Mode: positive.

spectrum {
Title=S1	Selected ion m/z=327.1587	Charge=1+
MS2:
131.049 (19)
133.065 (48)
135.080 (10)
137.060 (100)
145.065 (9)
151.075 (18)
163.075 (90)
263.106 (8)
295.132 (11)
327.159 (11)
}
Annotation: Ion formula C20H23O4+; adduct and structure open. tR 205 s.
Assigned peaks: m/z 327.159 C20H23O4+ (precursor); m/z 295.132 C19H19O3+; m/z 263.106 C18H15O2+; m/z 163.075 C10H11O2+; m/z 151.075 C9H11O2+; m/z 145.065 C10H9O+; m/z 137.060 C8H9O2+; m/z 135.080 C9H11O+; m/z 133.065 C9H9O+; m/z 131.049 C9H7O+
Structure candidates, most likely first: Secoisolariciresinol, COc1cc(CC(CO)C(CO)Cc2ccc(O)c(OC)c2)ccc1O as [M+H-2H2O]+ (30%); COc1ccc2c(c1)CC(C1COc3ccc(OC)cc3C1)CO2 as [M+H]+ (3%); none of these (67%)

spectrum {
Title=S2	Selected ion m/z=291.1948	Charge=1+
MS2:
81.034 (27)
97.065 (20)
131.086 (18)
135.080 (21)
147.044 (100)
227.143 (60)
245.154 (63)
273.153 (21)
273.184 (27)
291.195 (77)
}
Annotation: Ion formula C18H27O3+; adduct and structure open. tR 206 s.
Assigned peaks: m/z 291.195 C18H27O3+ (precursor); m/z 245.154 C16H21O2+; m/z 227.143 C16H19O+; m/z 147.044 C9H7O2+; m/z 135.080 C9H11O+; m/z 131.086 C10H11+; m/z 97.065 C6H9O+; m/z 81.034 C5H5O+

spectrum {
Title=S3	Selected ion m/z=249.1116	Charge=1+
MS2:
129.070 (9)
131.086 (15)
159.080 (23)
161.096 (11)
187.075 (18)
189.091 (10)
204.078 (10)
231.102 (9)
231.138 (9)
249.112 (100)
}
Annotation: Ion formula C14H17O4+; adduct and structure open. tR 208 s.
Assigned peaks: m/z 249.112 C14H17O4+ (precursor); m/z 231.102 C14H15O3+; m/z 204.078 C12H12O3+•; m/z 189.091 C12H13O2+; m/z 187.075 C12H11O2+; m/z 161.096 C11H13O+; m/z 159.080 C11H11O+; m/z 131.086 C10H11+; m/z 129.070 C10H9+

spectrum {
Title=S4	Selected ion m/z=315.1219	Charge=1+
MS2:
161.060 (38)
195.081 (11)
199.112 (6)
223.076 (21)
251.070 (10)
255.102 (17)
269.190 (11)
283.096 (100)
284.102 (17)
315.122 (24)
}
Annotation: Ion formula C18H19O5+; adduct and structure open. tR 202 s.
Assigned peaks: m/z 315.122 C18H19O5+ (precursor); m/z 283.096 C17H15O4+; m/z 255.102 C16H15O3+; m/z 251.070 C16H11O3+; m/z 223.076 C15H11O2+; m/z 199.112 C14H15O+; m/z 195.081 C14H11O+; m/z 161.060 C10H9O2+

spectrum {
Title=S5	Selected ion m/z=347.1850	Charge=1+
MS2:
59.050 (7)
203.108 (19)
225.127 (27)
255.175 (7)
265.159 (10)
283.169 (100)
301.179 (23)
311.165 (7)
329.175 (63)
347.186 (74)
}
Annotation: Ion formula C20H27O5+; adduct and structure open. tR 202 s.
Assigned peaks: m/z 347.186 C20H27O5+ (precursor); m/z 329.175 C20H25O4+; m/z 311.165 C20H23O3+; m/z 301.179 C19H25O3+; m/z 283.169 C19H23O2+; m/z 265.159 C19H21O+; m/z 255.175 C18H23O+; m/z 225.127 C16H17O+; m/z 203.108 C13H15O2+; m/z 59.050 C3H7O+

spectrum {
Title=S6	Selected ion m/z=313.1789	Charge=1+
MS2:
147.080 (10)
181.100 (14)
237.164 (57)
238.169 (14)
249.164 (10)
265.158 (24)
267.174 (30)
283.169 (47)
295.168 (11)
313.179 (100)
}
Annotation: Ion formula C20H25O3+; adduct and structure open. tR 204 s.
Assigned peaks: m/z 313.179 C20H25O3+ (precursor); m/z 295.168 C20H23O2+; m/z 283.169 C19H23O2+; m/z 267.174 C19H23O+; m/z 265.158 C19H21O+; m/z 249.164 C19H21+; m/z 237.164 C18H21+; m/z 181.100 C14H13+; m/z 147.080 C10H11O+

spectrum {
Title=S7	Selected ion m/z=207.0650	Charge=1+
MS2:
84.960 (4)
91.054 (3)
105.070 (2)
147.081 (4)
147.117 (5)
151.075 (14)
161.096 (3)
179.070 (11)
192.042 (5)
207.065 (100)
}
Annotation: Ion formula C11H11O4+; adduct and structure open. tR 203 s.
Assigned peaks: m/z 207.065 C11H11O4+ (precursor); m/z 192.042 C10H8O4+•; m/z 179.070 C10H11O3+; m/z 151.075 C9H11O2+; m/z 105.070 C8H9+; m/z 91.054 C7H7+

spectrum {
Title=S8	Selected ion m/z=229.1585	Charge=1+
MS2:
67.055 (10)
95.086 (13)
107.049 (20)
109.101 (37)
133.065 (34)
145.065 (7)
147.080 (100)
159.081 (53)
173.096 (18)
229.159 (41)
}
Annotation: Ion formula C16H21O+; adduct and structure open. tR 209 s.
Assigned peaks: m/z 229.159 C16H21O+ (precursor); m/z 173.096 C12H13O+; m/z 159.081 C11H11O+; m/z 147.080 C10H11O+; m/z 145.065 C10H9O+; m/z 133.065 C9H9O+; m/z 109.101 C8H13+; m/z 107.049 C7H7O+; m/z 95.086 C7H11+; m/z 67.055 C5H7+

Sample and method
Acquired on: Q Exactive
Study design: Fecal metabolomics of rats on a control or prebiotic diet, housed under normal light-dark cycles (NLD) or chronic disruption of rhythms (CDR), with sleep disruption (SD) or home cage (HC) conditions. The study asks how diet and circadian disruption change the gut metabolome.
Preparation in this study: Fecal extracts analysed by reversed-phase C18 LC-MS/MS on a Q Exactive in positive mode.
This injection: run type: medium control
Dataset: ONR Primary - Rat - fecal
Keywords: ONR, Stool, metabolomics, sleep, GNPS
